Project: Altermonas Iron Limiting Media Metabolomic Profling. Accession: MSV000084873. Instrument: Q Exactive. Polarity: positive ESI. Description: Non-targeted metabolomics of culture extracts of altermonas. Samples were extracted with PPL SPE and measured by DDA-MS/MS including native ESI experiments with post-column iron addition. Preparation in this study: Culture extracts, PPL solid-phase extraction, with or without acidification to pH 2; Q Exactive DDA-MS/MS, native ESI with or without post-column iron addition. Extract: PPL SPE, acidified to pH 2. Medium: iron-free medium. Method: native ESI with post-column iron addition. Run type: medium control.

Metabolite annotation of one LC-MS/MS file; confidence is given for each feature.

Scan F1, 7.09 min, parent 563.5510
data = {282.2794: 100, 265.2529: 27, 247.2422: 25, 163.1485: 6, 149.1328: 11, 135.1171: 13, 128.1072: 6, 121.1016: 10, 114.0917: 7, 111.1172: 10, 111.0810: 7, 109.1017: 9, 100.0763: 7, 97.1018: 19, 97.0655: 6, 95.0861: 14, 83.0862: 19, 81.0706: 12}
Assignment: Assigned ions: 282.2794 C18H36NO+, 265.2529 C18H33O+, 247.2422 C18H31+, 97.1018 C7H13+, 95.0861 C7H11+, 83.0862 C6H11+. Ion formula C36H71N2O2+; adduct and structure open. Likely class: Fatty Acyls.

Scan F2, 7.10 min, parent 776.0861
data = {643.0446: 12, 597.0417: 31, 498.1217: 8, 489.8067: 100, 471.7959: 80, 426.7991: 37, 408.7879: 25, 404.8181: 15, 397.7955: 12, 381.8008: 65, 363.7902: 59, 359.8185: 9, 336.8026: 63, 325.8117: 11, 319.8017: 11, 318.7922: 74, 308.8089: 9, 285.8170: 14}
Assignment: No annotation.

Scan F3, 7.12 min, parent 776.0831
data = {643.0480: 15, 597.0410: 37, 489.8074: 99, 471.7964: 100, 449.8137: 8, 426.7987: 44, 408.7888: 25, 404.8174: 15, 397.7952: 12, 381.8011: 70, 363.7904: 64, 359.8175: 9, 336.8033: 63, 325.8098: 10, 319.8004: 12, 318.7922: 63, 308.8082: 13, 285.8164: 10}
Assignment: Not annotated.
